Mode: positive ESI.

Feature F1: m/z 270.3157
270.316  999 = C18H40N+ precursor; 233.916  7; 186.222  147 = C12H28N+; 184.206  8 = C12H26N+; 144.021  6; 102.128  47 = C6H16N+; 85.102  42 = C6H13+; 85.029  6; 70.098  5; 64.900  6; 57.071  84 = C4H9+; 55.055  7 = C4H7+
The ion is C18H40N+. Likely class: Organonitrogen compounds. Confidence 1.00. Retention 10.3 min. CE 60.

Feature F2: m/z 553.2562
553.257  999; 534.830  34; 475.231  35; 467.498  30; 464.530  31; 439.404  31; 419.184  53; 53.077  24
Unknown. Retention 10.3 min. CE 60.

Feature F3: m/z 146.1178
146.118  334 = C7H16NO2+ precursor; 123.965  379; 121.966  25; 118.123  25; 105.954  23; 105.071  17; 100.113  253 = C6H14N+; 74.097  181 = C4H12N+; 73.029  999 = C3H5O2+; 72.082  152 = C4H10N+; 64.928  646; 62.930  70; 58.066  34
The ion is C7H16NO2+. Confidence 1.00. Retention 10.3 min. CE 60.

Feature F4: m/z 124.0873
124.087  999 = C6H10N3+ precursor; 107.061  16 = C6H7N2+; 96.045  63; 91.006  8; 84.045  16; 83.061  150 = C4H7N2+; 81.070  10; 80.050  47 = C5H6N+; 66.035  8 = C4H4N+; 56.050  47 = C3H6N+; 53.953  7
The ion is C6H10N3+. Confidence 1.00. Retention 10.3 min. CE 60.

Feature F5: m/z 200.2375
200.237  999 = C13H30N+ precursor; 142.857  6; 118.055  6; 116.144  151 = C7H18N+; 79.037  7; 62.978  6; 60.955  7; 57.071  58 = C4H9+
The ion is C13H30N+. Confidence 0.98. Retention 10.4 min. CE 60.

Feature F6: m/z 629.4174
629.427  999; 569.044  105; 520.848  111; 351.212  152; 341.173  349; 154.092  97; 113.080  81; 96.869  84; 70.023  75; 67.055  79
No annotation. Retention 10.4 min. CE 60.

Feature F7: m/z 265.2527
265.253  197 = C18H33O+ precursor; 247.242  126 = C18H31+; 135.117  230 = C10H15+; 121.102  320 = C9H13+; 109.101  180 = C8H13+; 107.086  151 = C8H11+; 97.102  167 = C7H13+; 97.065  86 = C6H9O+; 95.086  440 = C7H11+; 93.071  405 = C7H9+; 91.055  103 = C7H7+; 83.086  363 = C6H11+; 81.071  596 = C6H9+; 79.055  472 = C6H7+; 69.071  889 = C5H9+; 67.055  652 = C5H7+; 57.071  244 = C4H9+; 55.055  999 = C4H7+
The ion is C18H33O+. Confidence 1.00. Retention 10.4 min. CE 60.

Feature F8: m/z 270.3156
270.316  999 = C18H40N+ precursor; 236.964  5; 186.222  142 = C12H28N+; 184.206  8; 114.128  6 = C7H16N+; 102.128  65 = C6H16N+; 100.112  6 = C6H14N+; 85.102  35 = C6H13+; 57.071  95 = C4H9+; 55.055  6 = C4H7+
The ion is C18H40N+. Likely class: Organonitrogen compounds. Confidence 1.00. Retention 10.5 min. CE 60.

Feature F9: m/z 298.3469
298.347  999 = C20H44N+ precursor; 243.068  15; 232.901  13; 186.222  166 = C12H28N+; 150.010  13; 102.128  53 = C6H16N+; 85.102  12 = C6H13+; 79.959  11; 72.938  12; 71.086  111 = C5H11+; 69.071  12 = C5H9+; 67.055  15; 57.071  285 = C4H9+; 55.055  20 = C4H7+
The ion is C20H44N+. Confidence 1.00. Retention 10.5 min. CE 60.

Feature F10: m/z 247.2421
247.243  290 = C18H31+ precursor; 149.133  164 = C11H17+; 135.117  375 = C10H15+; 124.087  689; 121.101  511 = C9H13+; 107.086  253 = C8H11+; 98.985  126; 95.086  397 = C7H11+; 95.050  240; 93.070  678 = C7H9+; 91.055  260 = C7H7+; 81.071  658 = C6H9+; 79.055  999 = C6H7+; 69.071  136 = C5H9+; 67.055  874 = C5H7+; 57.071  61 = C4H9+; 55.055  380 = C4H7+; 53.039  77 = C4H5+
The ion is C18H31+. Confidence 0.99. Retention 10.5 min. CE 60.
Chance of each structure: octadeca-3,6,9,12-tetraene, CCC=CCC=CCC=CCC=CCCCCC as [M+H]+ 19%; octadeca-7,9,12-trien-6-ol, CCCCCC=CCC=CC=CC(O)CCCCC as [M+H-H2O]+ 7%; none of these 74%

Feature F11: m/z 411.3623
203.180  320 = C15H23+; 161.133  202 = C12H17+; 147.117  319 = C11H15+; 135.117  443 = C10H15+; 133.101  510 = C10H13+; 121.101  401 = C9H13+; 119.086  739 = C9H11+; 109.102  686 = C8H13+; 107.086  794 = C8H11+; 105.070  999 = C8H9+; 95.086  968 = C7H11+; 93.071  679 = C7H9+; 91.055  724 = C7H7+; 81.071  715 = C6H9+; 79.055  467 = C6H7+; 69.071  294 = C5H9+; 67.055  673 = C5H7+; 55.055  501 = C4H7+
The ion is C29H47O+. Confidence 1.00. Retention 10.5 min. CE 60.

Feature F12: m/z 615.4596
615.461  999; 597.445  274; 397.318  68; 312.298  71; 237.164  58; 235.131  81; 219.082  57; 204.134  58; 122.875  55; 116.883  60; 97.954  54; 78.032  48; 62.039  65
Not annotated. Retention 10.5 min. CE 60.

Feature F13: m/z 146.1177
146.118  300 = C7H16NO2+ precursor; 123.965  299; 118.123  19; 105.954  20; 100.113  241 = C6H14N+; 91.055  16; 74.097  156 = C4H12N+; 74.032  18; 73.029  999 = C3H5O2+; 72.082  163 = C4H10N+; 64.928  453; 62.930  47; 58.066  37
The ion is C7H16NO2+. Confidence 1.00. Retention 10.5 min. CE 60.

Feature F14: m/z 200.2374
200.237  999 = C13H30N+ precursor; 116.144  277 = C7H18N+; 114.128  8; 85.102  25 = C6H13+; 57.071  125 = C4H9+
The ion is C13H30N+. Confidence 0.99. Retention 10.6 min. CE 60.

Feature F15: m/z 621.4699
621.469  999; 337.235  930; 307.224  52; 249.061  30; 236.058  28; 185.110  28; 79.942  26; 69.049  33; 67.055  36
No annotation. Retention 10.6 min. CE 60.

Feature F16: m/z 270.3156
270.316  999 = C18H40N+ precursor; 186.222  159 = C12H28N+; 184.206  8; 102.128  59 = C6H16N+; 100.112  6; 85.102  27 = C6H13+; 57.071  115 = C4H9+
The ion is C18H40N+. Confidence 1.00. Retention 10.6 min. CE 60.

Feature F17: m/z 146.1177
146.118  295 = C7H16NO2+ precursor; 128.144  17; 123.965  247; 121.967  18; 118.123  16; 100.113  238 = C6H14N+; 74.097  163 = C4H12N+; 73.029  999 = C3H5O2+; 72.082  157 = C4H10N+; 64.928  433; 62.930  60; 58.066  38
The ion is C7H16NO2+. Confidence 1.00. Retention 10.7 min. CE 60.

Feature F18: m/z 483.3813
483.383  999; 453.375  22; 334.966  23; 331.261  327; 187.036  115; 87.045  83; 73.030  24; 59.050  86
Not annotated. Retention 10.7 min. CE 60.

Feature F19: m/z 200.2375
200.237  999 = C13H30N+ precursor; 116.144  373 = C7H18N+; 85.102  29 = C6H13+; 65.942  12; 57.071  187 = C4H9+; 55.055  14
The ion is C13H30N+. Likely class: Organonitrogen compounds. Confidence 0.99. Retention 10.7 min. CE 60.

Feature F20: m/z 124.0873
124.087  999 = C6H10N3+ precursor; 107.060  34 = C6H7N2+; 83.061  226 = C4H7N2+; 72.101  36; 61.061  29; 56.051  34 = C3H6N+
The ion is C6H10N3+. Confidence 0.96. Retention 10.8 min. CE 60.

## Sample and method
Instrument: Thermo Q Exactive Orbitrap
Preparation in this study: Feces (100 mg) extracted with 75% methanol, sonicated, centrifuged and filtered; reversed-phase UPLC HSS T3 column, Thermo Q Exactive Orbitrap.
Run type: pooled QC
This injection: material: Feces; chromatography: Reversed phase; ACQUITY UPLC HSS T3 (100 x 2.1mm, 1.8um); duration: 2 weeks
Project: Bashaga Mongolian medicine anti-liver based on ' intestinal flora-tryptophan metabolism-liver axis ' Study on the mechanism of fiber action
